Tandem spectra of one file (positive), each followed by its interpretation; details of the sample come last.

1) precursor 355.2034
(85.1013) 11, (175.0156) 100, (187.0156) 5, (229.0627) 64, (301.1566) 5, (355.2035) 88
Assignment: Likely formula C19H31O4P ([M+H]+, ion C19H32O4P+). Confidence 0.93. Retention time: 10.7 min.
Peak formulas, by exact mass: 355.2035 precursor | 301.1566 C15H26O4P+ | 229.0627 C10H14O4P+ | 187.0156 C7H8O4P+ | 175.0156 C6H8O4P+ | 85.1013 C6H13+

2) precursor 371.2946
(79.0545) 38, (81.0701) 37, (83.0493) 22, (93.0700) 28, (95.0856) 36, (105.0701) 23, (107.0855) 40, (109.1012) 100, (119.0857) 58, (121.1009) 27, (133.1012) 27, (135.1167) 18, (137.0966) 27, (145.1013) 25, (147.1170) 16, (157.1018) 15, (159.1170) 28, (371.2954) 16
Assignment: Composition C25H39O2+; not identified further. Confidence 1.00. Retention time: 10.9 min.
Peak formulas, by exact mass: 371.2954 precursor | 159.1170 C12H15+ | 157.1018 C12H13+ | 147.1170 C11H15+ | 145.1013 C11H13+ | 137.0966 C9H13O+ | 135.1167 C10H15+ | 133.1012 C10H13+ | 121.1009 C9H13+ | 119.0857 C9H11+ | 109.1012 C8H13+ | 107.0855 C8H11+ | 105.0701 C8H9+ | 95.0856 C7H11+ | 93.0700 C7H9+ | 83.0493 C5H7O+ | 81.0701 C6H9+ | 79.0545 C6H7+

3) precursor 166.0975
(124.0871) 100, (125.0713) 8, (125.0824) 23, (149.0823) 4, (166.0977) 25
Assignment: Likely formula C8H11N3O ([M+H]+, ion C8H12N3O+). Confidence 1.00. Retention time: 11.9 min.
Possible structures for C8H11N3O [M+H]+ (probability): N-(2,5-dimethylpyrimidin-4-yl)acetamide, CC(=O)Nc1nc(C)ncc1C (in silico) (0.08) | N-(2,6-dimethylpyrimidin-4-yl)acetamide, CC(=O)Nc1cc(C)nc(C)n1 (in silico) (0.06) | N-(4,6-dimethylpyrimidin-2-yl)acetamide, CC(=O)Nc1nc(C)cc(C)n1 (0.06) | other (0.80)
Peak formulas, by exact mass: 166.0977 precursor | 125.0713 C6H9N2O+ | 124.0871 C6H10N3+

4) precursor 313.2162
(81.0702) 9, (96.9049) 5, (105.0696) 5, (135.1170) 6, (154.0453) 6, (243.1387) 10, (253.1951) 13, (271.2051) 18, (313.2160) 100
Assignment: Composition C21H29O2+; not identified further. Confidence 1.00. Retention time: 10.9 min.
Peak formulas, by exact mass: 313.2160 precursor | 271.2051 C19H27O+ | 253.1951 C19H25+ | 243.1387 C16H19O2+ | 135.1170 C10H15+ | 105.0696 C8H9+ | 81.0702 C6H9+

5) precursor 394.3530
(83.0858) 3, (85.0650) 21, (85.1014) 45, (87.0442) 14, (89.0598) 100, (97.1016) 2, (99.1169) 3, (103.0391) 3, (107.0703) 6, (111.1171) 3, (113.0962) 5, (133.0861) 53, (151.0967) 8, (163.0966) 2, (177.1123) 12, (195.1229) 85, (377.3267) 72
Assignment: Likely formula C21H44O5 ([M+NH4]+, ion C21H48NO5+). Likely class: Organooxygen compounds. Confidence 0.99. Retention time: 10.7 min.
Possible structures for C21H44O5 [M+NH4]+ (probability): 2-[2-[2-(2-tridecoxyethoxy)ethoxy]ethoxy]ethanol, CCCCCCCCCCCCCOCCOCCOCCOCCO (0.39) | 2-[2-[2-[2-(11-methyldodecoxy)ethoxy]ethoxy]ethoxy]ethanol, CC(C)CCCCCCCCCCOCCOCCOCCOCCO (0.11) | CCCCCCCCCC(C)CCOCCOCCOCCOCCO (in silico) (0.03) | other (0.47)
Peak formulas, by exact mass: 377.3267 C21H45O5+ | 195.1229 C8H19O5+ | 151.0967 C6H15O4+ | 113.0962 C7H13O+ | 107.0703 C4H11O3+ | 87.0442 C4H7O2+ | 85.1014 C6H13+ | 85.0650 C5H9O+

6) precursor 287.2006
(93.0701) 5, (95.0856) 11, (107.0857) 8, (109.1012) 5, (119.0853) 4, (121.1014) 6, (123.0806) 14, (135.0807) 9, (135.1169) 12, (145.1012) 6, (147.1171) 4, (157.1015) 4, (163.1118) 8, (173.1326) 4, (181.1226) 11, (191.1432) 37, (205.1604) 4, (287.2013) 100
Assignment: Composition C19H27O2+; not identified further. Confidence 1.00. Retention time: 10.8 min.
Peak formulas, by exact mass: 287.2013 precursor | 191.1432 C13H19O+ | 181.1226 C11H17O2+ | 173.1326 C13H17+ | 163.1118 C11H15O+ | 157.1015 C12H13+ | 147.1171 C11H15+ | 145.1012 C11H13+ | 135.1169 C10H15+ | 135.0807 C9H11O+ | 123.0806 C8H11O+ | 121.1014 C9H13+ | 119.0853 C9H11+ | 109.1012 C8H13+ | 107.0857 C8H11+ | 95.0856 C7H11+ | 93.0701 C7H9+

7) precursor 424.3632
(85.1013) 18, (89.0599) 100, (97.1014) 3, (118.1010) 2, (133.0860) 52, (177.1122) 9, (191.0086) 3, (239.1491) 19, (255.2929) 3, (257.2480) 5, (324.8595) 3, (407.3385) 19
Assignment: Laureth-5, CCCCCCCCCCCCOCCOCCOCCOCCOCCO or a close isomer (C22H46O6, [M+NH4]+). Likely class: Organooxygen compounds. Confidence 0.94. Retention time: 12.0 min.
Possible structures for C22H46O6 [M+NH4]+ (probability): Laureth-5, CCCCCCCCCCCCOCCOCCOCCOCCOCCO (0.41) | other (0.59)
Peak formulas, by exact mass: 239.1491 C10H23O6+ | 85.1013 C6H13+

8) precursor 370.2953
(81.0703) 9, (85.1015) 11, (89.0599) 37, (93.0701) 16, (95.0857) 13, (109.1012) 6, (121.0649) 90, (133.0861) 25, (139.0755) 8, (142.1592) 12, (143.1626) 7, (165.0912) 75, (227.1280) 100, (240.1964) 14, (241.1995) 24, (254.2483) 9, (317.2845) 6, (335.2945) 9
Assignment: Composition C21H40NO4+; not identified further. Likely class: Phenol ethers. Confidence 1.00. Retention time: 10.7 min.
Peak formulas, by exact mass: 254.2483 C16H32NO+ | 240.1964 C14H26NO2+ | 227.1280 C12H19O4+ | 165.0912 C10H13O2+ | 139.0755 C8H11O2+ | 121.0649 C8H9O+ | 109.1012 C8H13+ | 95.0857 C7H11+ | 93.0701 C7H9+ | 85.1015 C6H13+ | 81.0703 C6H9+

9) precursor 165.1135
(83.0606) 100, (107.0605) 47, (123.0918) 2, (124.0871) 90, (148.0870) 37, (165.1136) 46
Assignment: Composition C8H13N4+; not identified further. Confidence 1.00. Retention time: 13.0 min.
Peak formulas, by exact mass: 165.1136 precursor | 148.0870 C8H10N3+ | 124.0871 C6H10N3+ | 107.0605 C6H7N2+ | 83.0606 C4H7N2+

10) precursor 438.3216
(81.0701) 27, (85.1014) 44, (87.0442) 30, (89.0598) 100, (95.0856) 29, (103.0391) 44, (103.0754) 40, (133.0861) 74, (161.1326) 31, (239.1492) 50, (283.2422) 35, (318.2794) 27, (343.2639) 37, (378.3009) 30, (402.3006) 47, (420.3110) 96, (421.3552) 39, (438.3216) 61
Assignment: Composition C25H44NO5+; not identified further. Confidence 0.97. Retention time: 10.7 min.
Peak formulas, by exact mass: 438.3216 precursor | 420.3110 C25H42NO4+ | 402.3006 C25H40NO3+ | 378.3009 C23H40NO3+ | 343.2639 C23H35O2+ | 318.2794 C21H36NO+ | 161.1326 C12H17+ | 103.0754 C5H11O2+ | 103.0391 C4H7O3+ | 95.0856 C7H11+ | 87.0442 C4H7O2+ | 85.1014 C6H13+ | 81.0701 C6H9+

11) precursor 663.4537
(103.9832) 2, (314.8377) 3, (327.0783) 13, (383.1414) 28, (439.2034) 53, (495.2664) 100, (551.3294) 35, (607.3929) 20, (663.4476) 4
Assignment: Tris(2,4-di-tert-butylphenyl)phosphate, C42H63O4P, [M+H]+, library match (level 2). SMILES CC(C)(C)c1ccc(OP(=O)(Oc2ccc(C(C)(C)C)cc2C(C)(C)C)Oc2ccc(C(C)(C)C)cc2C(C)(C)C)c(C(C)(C)C)c1. Retention time: 12.8 min.
Peak formulas, by exact mass: 663.4476 precursor | 607.3929 C38H56O4P+ | 551.3294 C34H48O4P+ | 495.2664 C30H40O4P+ | 439.2034 C26H32O4P+ | 383.1414 C22H24O4P+

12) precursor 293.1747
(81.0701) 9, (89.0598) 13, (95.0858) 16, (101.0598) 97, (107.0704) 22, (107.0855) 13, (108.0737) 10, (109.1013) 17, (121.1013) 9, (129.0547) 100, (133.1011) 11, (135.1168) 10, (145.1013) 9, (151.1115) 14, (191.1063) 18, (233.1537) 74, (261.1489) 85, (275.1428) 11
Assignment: Likely formula C17H24O4 ([M+H]+, ion C17H25O4+). Confidence 0.95. Retention time: 10.5 min.
Possible structures for C17H24O4 [M+H]+ (probability): COC(=O)CCCC(=O)c1cc(C(C)C)c(OC)cc1C (0.11) | methyl 5-(4-ethoxy-2,3,6-trimethylphenyl)-5-oxopentanoate, CCOc1cc(C)c(C(=O)CCCC(=O)OC)c(C)c1C (0.06) | other (0.83)
Peak formulas, by exact mass: 261.1489 C16H21O3+ | 233.1537 C15H21O2+ | 191.1063 C12H15O2+ | 151.1115 C10H15O+ | 145.1013 C11H13+ | 135.1168 C10H15+ | 133.1011 C10H13+ | 129.0547 C6H9O3+ | 121.1013 C9H13+ | 109.1013 C8H13+ | 107.0855 C8H11+ | 107.0704 C4H11O3+ | 101.0598 C5H9O2+ | 95.0858 C7H11+ | 81.0701 C6H9+

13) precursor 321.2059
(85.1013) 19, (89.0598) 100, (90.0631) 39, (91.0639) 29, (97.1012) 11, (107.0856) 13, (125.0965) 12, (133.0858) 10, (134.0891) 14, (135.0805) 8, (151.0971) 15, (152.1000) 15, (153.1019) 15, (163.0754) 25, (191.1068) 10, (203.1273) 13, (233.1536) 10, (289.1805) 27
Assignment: Likely formula C19H28O4 ([M+H]+, ion C19H29O4+). Confidence 0.96. Retention time: 10.8 min.
Peak formulas, by exact mass: 289.1805 C18H25O3+ | 233.1536 C15H21O2+ | 203.1273 C10H19O4+ | 191.1068 C12H15O2+ | 163.0754 C10H11O2+ | 151.0971 C6H15O4+ | 135.0805 C9H11O+ | 125.0965 C8H13O+ | 107.0856 C8H11+ | 97.1012 C7H13+ | 85.1013 C6H13+

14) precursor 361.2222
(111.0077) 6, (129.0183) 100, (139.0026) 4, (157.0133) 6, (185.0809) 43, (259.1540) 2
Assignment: Neutral formula C18H32O7 ([M+H]+); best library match Tributyl citrate, SMILES CCCCOC(=O)CC(O)(CC(=O)OCCCC)C(=O)OCCCC. Retention time: 10.4 min.
Peak formulas, by exact mass: 185.0809 C9H13O4+ | 157.0133 C6H5O5+ | 129.0183 C5H5O4+ | 111.0077 C5H3O3+

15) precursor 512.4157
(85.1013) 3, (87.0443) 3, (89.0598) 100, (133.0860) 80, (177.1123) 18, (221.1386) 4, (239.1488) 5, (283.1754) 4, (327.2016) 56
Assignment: Likely formula C26H54O8 ([M+NH4]+, ion C26H58NO8+). Confidence 0.96. Retention time: 10.5 min.
Possible structures for C26H54O8 [M+NH4]+ (probability): Dodecylheptaglycol, CCCCCCCCCCCCOCCOCCOCCOCCOCCOCCOCCO (0.30) | CCCCCCCCCCC(C)OCCOCCOCCOCCOCCOCCOCCO (in silico) (0.05) | other (0.65)
Peak formulas, by exact mass: 327.2016 C14H31O8+ | 283.1754 C12H27O7+ | 239.1488 C10H23O6+ | 221.1386 C10H21O5+ | 177.1123 C8H17O4+ | 133.0860 C6H13O3+ | 89.0598 C4H9O2+

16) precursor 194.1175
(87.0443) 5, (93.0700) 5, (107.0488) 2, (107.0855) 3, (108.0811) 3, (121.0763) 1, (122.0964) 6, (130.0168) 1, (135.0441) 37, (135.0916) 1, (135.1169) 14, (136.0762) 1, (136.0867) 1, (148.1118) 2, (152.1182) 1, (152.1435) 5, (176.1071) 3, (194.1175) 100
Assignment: Composition C11H16NO2+; not identified further. Confidence 0.98. Retention time: 13.0 min.
Peak formulas, by exact mass: 194.1175 precursor | 176.1071 C11H14NO+ | 148.1118 C10H14N+ | 135.1169 C10H15+ | 135.0441 C8H7O2+ | 122.0964 C8H12N+ | 108.0811 C7H10N+ | 107.0855 C8H11+ | 107.0488 C7H7O+ | 93.0700 C7H9+ | 87.0443 C4H7O2+

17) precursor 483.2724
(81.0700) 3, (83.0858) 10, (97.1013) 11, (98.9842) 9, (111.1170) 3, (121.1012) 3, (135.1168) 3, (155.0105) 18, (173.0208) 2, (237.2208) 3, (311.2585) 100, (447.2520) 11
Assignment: Likely formula C22H43O9P ([M+H]+, ion C22H44O9P+). Confidence 0.99. Retention time: 13.0 min.
Peak formulas, by exact mass: 447.2520 C22H40O7P+ | 311.2585 C19H35O3+ | 155.0105 C3H8O5P+ | 98.9842 H4O4P+ | 97.1013 C7H13+ | 83.0858 C6H11+

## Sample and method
Source given for the study: Ocean Environmental Samples
Mass spectrometer: Q Exactive
Method: Q Exactive
Dataset: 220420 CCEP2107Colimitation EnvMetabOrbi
